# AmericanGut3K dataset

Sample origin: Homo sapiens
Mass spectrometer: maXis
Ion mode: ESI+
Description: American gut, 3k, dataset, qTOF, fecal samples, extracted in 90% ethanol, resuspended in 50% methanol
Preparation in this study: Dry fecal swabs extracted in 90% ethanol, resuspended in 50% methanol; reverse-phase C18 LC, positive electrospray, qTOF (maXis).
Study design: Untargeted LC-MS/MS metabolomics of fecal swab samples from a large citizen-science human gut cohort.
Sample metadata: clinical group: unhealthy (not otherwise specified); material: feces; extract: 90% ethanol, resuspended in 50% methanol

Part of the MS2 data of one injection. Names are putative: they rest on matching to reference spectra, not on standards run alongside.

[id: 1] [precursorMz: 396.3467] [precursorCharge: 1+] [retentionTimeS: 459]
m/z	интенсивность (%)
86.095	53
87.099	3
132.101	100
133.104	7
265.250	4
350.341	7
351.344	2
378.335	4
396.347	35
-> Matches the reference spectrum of FA 18:1 amide of leucine: C24H45NO3, ion [M+H]+. (N-acyl amide).
Peak formulas, by exact mass: m/z 396.347 C24H46NO3+ (precursor) | m/z 350.341 C23H44NO+ loss of CH2O2 | m/z 265.250 C18H33O+ loss of C6H13NO2 | m/z 132.101 C6H14NO2+ | m/z 86.095 C5H12N+

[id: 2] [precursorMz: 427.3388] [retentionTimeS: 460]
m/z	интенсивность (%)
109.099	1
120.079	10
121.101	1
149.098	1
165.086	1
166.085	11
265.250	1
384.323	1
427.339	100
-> No annotation.

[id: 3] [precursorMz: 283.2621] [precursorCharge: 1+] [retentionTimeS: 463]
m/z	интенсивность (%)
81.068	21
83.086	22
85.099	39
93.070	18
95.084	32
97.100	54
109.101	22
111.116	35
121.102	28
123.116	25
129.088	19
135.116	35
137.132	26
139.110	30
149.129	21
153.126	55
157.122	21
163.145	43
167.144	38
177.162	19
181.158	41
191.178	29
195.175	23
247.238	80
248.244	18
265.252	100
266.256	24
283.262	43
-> The ion is C18H35O2+.
Peak formulas, by exact mass: m/z 283.262 C18H35O2+ (precursor) | m/z 265.252 C18H33O+ loss of H2O | m/z 247.238 C18H31+ loss of 2 H2O | m/z 195.175 C13H23O+ loss of C5H12O | m/z 181.158 C12H21O+ loss of C6H14O | m/z 157.122 C9H17O2+ loss of C9H18 | m/z 153.126 C10H17O+ loss of C8H18O | m/z 139.110 C9H15O+ loss of C9H20O | m/z 137.132 C10H17+ loss of C8H18O2 | m/z 135.116 C10H15+ loss of C8H20O2 | m/z 129.088 C7H13O2+ loss of C11H22 | m/z 123.116 C9H15+ loss of C9H20O2 | m/z 121.102 C9H13+ loss of C9H22O2 | m/z 111.116 C8H15+ loss of C10H20O2 | m/z 109.101 C8H13+ loss of C10H22O2 | m/z 97.100 C7H13+ loss of C11H22O2 | m/z 95.084 C7H11+ loss of C11H24O2 | m/z 93.070 C7H9+ loss of C11H26O2 | m/z 85.099 C6H13+ loss of C12H22O2 | m/z 83.086 C6H11+ | m/z 81.068 C6H9+

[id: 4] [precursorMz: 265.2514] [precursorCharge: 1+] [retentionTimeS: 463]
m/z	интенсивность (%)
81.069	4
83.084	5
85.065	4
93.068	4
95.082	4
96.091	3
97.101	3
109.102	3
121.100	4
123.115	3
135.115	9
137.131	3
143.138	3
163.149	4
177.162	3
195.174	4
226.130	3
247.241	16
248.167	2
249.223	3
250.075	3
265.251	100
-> The ion is C18H33O+. Likely class: Fatty Acyls. Possibly an in-source product of 3.
Peak formulas, by exact mass: m/z 265.251 C18H33O+ (precursor) | m/z 247.241 C18H31+ loss of H2O | m/z 195.174 C13H23O+ loss of C5H10 | m/z 177.162 C13H21+ loss of C5H12O | m/z 137.131 C10H17+ loss of C8H16O | m/z 135.115 C10H15+ loss of C8H18O | m/z 123.115 C9H15+ loss of C9H18O | m/z 121.100 C9H13+ loss of C9H20O | m/z 109.102 C8H13+ loss of C10H20O | m/z 97.101 C7H13+ loss of C11H20O | m/z 93.068 C7H9+ loss of C11H24O | m/z 85.065 C5H9O+ loss of C13H24 | m/z 83.084 C6H11+ loss of C12H22O | m/z 81.069 C6H9+ loss of C12H24O

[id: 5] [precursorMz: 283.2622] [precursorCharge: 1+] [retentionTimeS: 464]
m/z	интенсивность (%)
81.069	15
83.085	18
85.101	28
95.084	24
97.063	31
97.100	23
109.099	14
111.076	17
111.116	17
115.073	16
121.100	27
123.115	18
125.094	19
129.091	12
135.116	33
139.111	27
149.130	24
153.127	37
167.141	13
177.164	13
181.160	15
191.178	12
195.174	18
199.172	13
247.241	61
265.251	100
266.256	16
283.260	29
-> The ion is C18H35O2+.
Peak formulas, by exact mass: m/z 283.260 C18H35O2+ (precursor) | m/z 265.251 C18H33O+ loss of H2O | m/z 247.241 C18H31+ loss of 2 H2O | m/z 195.174 C13H23O+ loss of C5H12O | m/z 167.141 C11H19O+ loss of C7H16O | m/z 153.127 C10H17O+ loss of C8H18O | m/z 149.130 C11H17+ loss of C7H18O2 | m/z 139.111 C9H15O+ loss of C9H20O | m/z 135.116 C10H15+ loss of C8H20O2 | m/z 129.091 C7H13O2+ loss of C11H22 | m/z 125.094 C8H13O+ loss of C10H22O | m/z 123.115 C9H15+ loss of C9H20O2 | m/z 121.100 C9H13+ loss of C9H22O2 | m/z 115.073 C6H11O2+ loss of C12H24 | m/z 111.116 C8H15+ loss of C10H20O2 | m/z 109.099 C8H13+ loss of C10H22O2 | m/z 97.100 C7H13+ loss of C11H22O2 | m/z 97.063 C6H9O+ loss of C12H26O | m/z 95.084 C7H11+ loss of C11H24O2 | m/z 85.101 C6H13+ loss of C12H22O2 | m/z 83.085 C6H11+ | m/z 81.069 C6H9+

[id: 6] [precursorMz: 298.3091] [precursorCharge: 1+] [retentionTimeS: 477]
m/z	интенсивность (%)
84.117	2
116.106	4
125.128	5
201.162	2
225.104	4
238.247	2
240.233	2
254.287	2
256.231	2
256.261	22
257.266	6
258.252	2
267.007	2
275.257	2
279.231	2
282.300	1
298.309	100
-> The ion is C19H40NO+.
Ranked candidates for C19H39NO [M+H]+: Hexadecanoic acid propylamide, CCCCCCCCCCCCCCCC(=O)NCCC, p=0.22 | not listed, p=0.78
Peak formulas, by exact mass: m/z 298.309 C19H40NO+ (precursor) | m/z 256.261 C16H34NO+ loss of C3H6 | m/z 116.106 C6H14NO+ loss of C13H26

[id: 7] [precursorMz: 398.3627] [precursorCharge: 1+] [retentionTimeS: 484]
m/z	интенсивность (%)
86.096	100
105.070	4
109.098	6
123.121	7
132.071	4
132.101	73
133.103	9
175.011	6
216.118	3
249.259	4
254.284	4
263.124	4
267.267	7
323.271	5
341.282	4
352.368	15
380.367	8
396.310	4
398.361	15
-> Ion C24H48NO3+, likely [M+H]+ of C24H47NO3; structure open. Likely class: Carboxylic acids and derivatives.
Ranked candidates for C24H47NO3 [M+H]+: 4-methyl-2-(octadecanoylamino)pentanoic acid, CCCCCCCCCCCCCCCCCC(=O)NC(CC(C)C)C(=O)O, p=0.35 | 3-methyl-2-(octadecanoylamino)pentanoic acid, CCCCCCCCCCCCCCCCCC(=O)NC(C(=O)O)C(C)CC, p=0.05 | not listed, p=0.60
Peak formulas, by exact mass: m/z 398.361 C24H48NO3+ (precursor) | m/z 267.267 C18H35O+ loss of C6H13NO2 | m/z 132.101 C6H14NO2+ | m/z 105.070 C8H9+ | m/z 86.096 C5H12N+

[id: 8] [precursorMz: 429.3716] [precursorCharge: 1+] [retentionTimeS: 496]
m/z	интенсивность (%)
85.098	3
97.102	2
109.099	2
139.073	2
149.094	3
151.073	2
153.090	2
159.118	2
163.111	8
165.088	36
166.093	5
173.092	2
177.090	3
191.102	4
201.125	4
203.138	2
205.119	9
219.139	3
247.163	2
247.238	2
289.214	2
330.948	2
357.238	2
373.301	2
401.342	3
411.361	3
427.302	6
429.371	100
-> The ion is C29H49O2+.
Peak formulas, by exact mass: m/z 429.371 C29H49O2+ (precursor) | m/z 411.361 C29H47O+ loss of H2O | m/z 401.342 C27H45O2+ loss of C2H4 | m/z 289.214 C19H29O2+ loss of C10H20 | m/z 247.238 C18H31+ loss of C11H18O2 | m/z 205.119 C13H17O2+ | m/z 201.125 C14H17O+ | m/z 177.090 C11H13O2+ | m/z 165.088 C10H13O2+ | m/z 163.111 C11H15O+ | m/z 153.090 C9H13O2+ | m/z 151.073 C9H11O2+ | m/z 149.094 C10H13O+ | m/z 139.073 C8H11O2+ | m/z 97.102 C7H13+

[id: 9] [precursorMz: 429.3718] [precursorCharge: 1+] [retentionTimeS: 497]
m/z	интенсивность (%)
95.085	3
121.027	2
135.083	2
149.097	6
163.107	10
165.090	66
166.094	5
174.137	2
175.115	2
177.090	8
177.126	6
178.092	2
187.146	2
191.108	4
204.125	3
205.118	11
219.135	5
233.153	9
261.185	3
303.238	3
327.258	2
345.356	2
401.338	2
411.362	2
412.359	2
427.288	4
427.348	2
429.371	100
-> The ion is C29H49O2+.
Peak formulas, by exact mass: m/z 429.371 C29H49O2+ (precursor) | m/z 261.185 C17H25O2+ loss of C12H24 | m/z 233.153 C15H21O2+ loss of C14H28 | m/z 219.135 C14H19O2+ | m/z 177.126 C12H17O+ | m/z 177.090 C11H13O2+ | m/z 165.090 C10H13O2+ | m/z 95.085 C7H11+

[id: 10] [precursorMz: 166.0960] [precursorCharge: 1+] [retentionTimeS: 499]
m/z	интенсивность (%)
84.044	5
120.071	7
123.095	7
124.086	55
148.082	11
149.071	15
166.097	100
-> Ion C8H12N3O+, likely [M+H]+ of C8H11N3O; structure open.
Ranked candidates for C8H11N3O [M+H]+: CC(=O)Nc1ccc(C)c(N)n1 (in silico), p=0.08 | CC(=O)Nc1cc(C)cc(N)n1 (in silico), p=0.04 | CC(=O)Nc1nc(N)ccc1C (in silico), p=0.03 | not listed, p=0.85
Peak formulas, by exact mass: m/z 166.097 C8H12N3O+ (precursor) | m/z 149.071 C8H9N2O+ loss of NH3 | m/z 124.086 C6H10N3+ loss of C2H2O | m/z 84.044 C4H6NO+ loss of C4H6N2

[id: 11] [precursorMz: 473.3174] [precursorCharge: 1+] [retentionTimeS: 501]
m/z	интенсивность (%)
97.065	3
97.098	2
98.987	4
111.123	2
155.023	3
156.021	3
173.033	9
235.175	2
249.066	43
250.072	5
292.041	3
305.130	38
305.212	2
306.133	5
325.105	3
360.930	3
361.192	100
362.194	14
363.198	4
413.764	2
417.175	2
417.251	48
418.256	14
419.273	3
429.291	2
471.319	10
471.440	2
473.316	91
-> Ion C29H46O3P+, likely [M+H]+ of C29H45O3P; structure open. Likely class: Benzene and substituted derivatives.
Ranked candidates for C29H45O3P [M+H]+: CC(C)(C)c1ccc(OP(C)(=O)Oc2ccc(C(C)(C)C)cc2C(C)(C)C)c(C(C)(C)C)c1, p=0.25 | bis(2,4-ditert-butylphenyl) methyl phosphite, COP(Oc1ccc(C(C)(C)C)cc1C(C)(C)C)Oc1ccc(C(C)(C)C)cc1C(C)(C)C, p=0.14 | Cc1cc(C(C)(C)C)c(OP(O)Oc2ccc(C(C)(C)C)cc2C(C)(C)C)c(C(C)(C)C)c1, p=0.11 | not listed, p=0.50
Peak formulas, by exact mass: m/z 473.316 C29H46O3P+ (precursor) | m/z 417.251 C25H38O3P+ loss of C4H8 | m/z 361.192 C21H30O3P+ loss of C8H16 | m/z 305.130 C17H22O3P+ loss of C12H24 | m/z 173.033 C7H10O3P+

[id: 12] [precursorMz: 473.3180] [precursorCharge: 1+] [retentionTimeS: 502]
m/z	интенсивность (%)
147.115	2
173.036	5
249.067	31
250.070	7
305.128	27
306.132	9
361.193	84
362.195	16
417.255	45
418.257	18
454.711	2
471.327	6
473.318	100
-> Ion C29H46O3P+, likely [M+H]+ of C29H45O3P; structure open.
Ranked candidates for C29H45O3P [M+H]+: CC(C)(C)c1ccc(OP(C)(=O)Oc2ccc(C(C)(C)C)cc2C(C)(C)C)c(C(C)(C)C)c1, p=0.25 | bis(2,4-ditert-butylphenyl) methyl phosphite, COP(Oc1ccc(C(C)(C)C)cc1C(C)(C)C)Oc1ccc(C(C)(C)C)cc1C(C)(C)C, p=0.14 | Cc1cc(C(C)(C)C)c(OP(O)Oc2ccc(C(C)(C)C)cc2C(C)(C)C)c(C(C)(C)C)c1, p=0.11 | not listed, p=0.50
Peak formulas, by exact mass: m/z 473.318 C29H46O3P+ (precursor) | m/z 417.255 C25H38O3P+ loss of C4H8 | m/z 361.193 C21H30O3P+ loss of C8H16 | m/z 305.128 C17H22O3P+ loss of C12H24

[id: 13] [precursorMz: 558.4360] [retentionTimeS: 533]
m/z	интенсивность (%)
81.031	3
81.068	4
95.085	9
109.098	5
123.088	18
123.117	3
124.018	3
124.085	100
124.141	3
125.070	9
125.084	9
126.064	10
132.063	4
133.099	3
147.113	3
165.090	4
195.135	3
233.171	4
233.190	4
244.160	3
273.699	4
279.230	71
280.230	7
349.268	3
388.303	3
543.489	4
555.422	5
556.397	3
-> Unknown.

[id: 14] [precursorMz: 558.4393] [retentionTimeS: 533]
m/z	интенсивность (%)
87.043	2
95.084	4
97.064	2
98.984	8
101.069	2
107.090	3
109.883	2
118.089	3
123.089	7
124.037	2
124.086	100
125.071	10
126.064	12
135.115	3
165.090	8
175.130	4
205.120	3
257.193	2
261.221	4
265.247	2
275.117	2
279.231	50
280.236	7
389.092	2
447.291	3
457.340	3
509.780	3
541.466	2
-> Not annotated.

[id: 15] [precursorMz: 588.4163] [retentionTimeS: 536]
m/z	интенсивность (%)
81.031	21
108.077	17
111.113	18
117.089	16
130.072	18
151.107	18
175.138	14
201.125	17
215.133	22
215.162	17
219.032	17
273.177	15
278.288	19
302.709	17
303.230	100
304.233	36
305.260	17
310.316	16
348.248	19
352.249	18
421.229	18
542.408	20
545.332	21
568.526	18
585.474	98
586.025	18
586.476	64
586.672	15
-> No annotation.

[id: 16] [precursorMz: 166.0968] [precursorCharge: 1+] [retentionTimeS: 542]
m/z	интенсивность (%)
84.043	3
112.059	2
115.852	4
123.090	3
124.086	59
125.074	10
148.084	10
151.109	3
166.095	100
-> Ion C8H12N3O+, likely [M+H]+ of C8H11N3O; structure open. Likely class: Organonitrogen compounds.
Ranked candidates for C8H11N3O [M+H]+: N-(4,6-dimethylpyrimidin-2-yl)acetamide, CC(=O)Nc1nc(C)cc(C)n1, p=0.05 | N-(2,5-dimethylpyrimidin-4-yl)acetamide, CC(=O)Nc1nc(C)ncc1C (in silico), p=0.05 | not listed, p=0.90
Peak formulas, by exact mass: m/z 166.095 C8H12N3O+ (precursor) | m/z 148.084 C8H10N3+ loss of H2O | m/z 124.086 C6H10N3+ loss of C2H2O | m/z 123.090 C7H11N2+ loss of HNCO | m/z 84.043 C4H6NO+ loss of C4H6N2

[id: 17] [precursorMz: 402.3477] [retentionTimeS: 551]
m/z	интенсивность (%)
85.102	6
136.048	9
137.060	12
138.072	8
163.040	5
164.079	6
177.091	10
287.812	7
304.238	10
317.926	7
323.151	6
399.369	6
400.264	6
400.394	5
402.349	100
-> No annotation.

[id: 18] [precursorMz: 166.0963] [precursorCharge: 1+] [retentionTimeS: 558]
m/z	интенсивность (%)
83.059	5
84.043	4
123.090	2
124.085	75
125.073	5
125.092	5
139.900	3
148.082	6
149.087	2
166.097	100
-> Ion C8H12N3O+, likely [M+H]+ of C8H11N3O; structure open.
Ranked candidates for C8H11N3O [M+H]+: N-(4,6-dimethylpyrimidin-2-yl)acetamide, CC(=O)Nc1nc(C)cc(C)n1, p=0.05 | N-(2,5-dimethylpyrimidin-4-yl)acetamide, CC(=O)Nc1nc(C)ncc1C (in silico), p=0.05 | not listed, p=0.90
Peak formulas, by exact mass: m/z 166.097 C8H12N3O+ (precursor) | m/z 124.085 C6H10N3+ loss of C2H2O | m/z 84.043 C4H6NO+ loss of C4H6N2 | m/z 83.059 C4H7N2+ loss of C4H5NO

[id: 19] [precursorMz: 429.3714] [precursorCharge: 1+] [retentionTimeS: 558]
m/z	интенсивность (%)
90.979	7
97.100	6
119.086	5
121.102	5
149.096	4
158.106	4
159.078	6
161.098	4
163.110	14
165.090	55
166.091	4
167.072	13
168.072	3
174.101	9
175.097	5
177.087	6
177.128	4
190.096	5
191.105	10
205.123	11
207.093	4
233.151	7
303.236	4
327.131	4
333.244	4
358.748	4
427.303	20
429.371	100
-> The ion is C29H49O2+.
Peak formulas, by exact mass: m/z 429.371 C29H49O2+ (precursor) | m/z 233.151 C15H21O2+ loss of C14H28 | m/z 191.105 C12H15O2+ | m/z 165.090 C10H13O2+ | m/z 163.110 C11H15O+ | m/z 159.078 C11H11O+ | m/z 149.096 C10H13O+ | m/z 121.102 C9H13+ | m/z 119.086 C9H11+ | m/z 97.100 C7H13+

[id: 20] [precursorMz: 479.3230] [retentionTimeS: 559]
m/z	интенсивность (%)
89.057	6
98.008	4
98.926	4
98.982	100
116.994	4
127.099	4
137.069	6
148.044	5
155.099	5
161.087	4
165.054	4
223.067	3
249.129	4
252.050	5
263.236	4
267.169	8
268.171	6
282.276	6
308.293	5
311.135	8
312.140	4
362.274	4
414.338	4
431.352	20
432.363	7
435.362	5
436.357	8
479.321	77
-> No confident match or formula.

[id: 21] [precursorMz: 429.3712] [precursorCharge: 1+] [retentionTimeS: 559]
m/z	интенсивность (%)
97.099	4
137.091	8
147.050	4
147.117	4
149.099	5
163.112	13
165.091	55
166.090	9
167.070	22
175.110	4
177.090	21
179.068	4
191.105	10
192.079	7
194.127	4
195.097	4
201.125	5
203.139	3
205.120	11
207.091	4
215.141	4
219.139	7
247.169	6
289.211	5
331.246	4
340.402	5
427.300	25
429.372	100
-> The ion is C29H49O2+.
Peak formulas, by exact mass: m/z 429.372 C29H49O2+ (precursor) | m/z 289.211 C19H29O2+ loss of C10H20 | m/z 247.169 C16H23O2+ loss of C13H26 | m/z 215.141 C15H19O+ | m/z 205.120 C13H17O2+ | m/z 201.125 C14H17O+ | m/z 191.105 C12H15O2+ | m/z 177.090 C11H13O2+ | m/z 175.110 C12H15O+ | m/z 165.091 C10H13O2+ | m/z 147.117 C11H15+

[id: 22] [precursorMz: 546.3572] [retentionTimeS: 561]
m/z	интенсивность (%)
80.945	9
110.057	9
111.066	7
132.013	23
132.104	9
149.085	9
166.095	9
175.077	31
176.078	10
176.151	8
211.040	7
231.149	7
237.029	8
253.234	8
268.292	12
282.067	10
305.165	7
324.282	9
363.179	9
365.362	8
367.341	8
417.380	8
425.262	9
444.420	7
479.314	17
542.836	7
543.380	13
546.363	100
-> Unassigned.
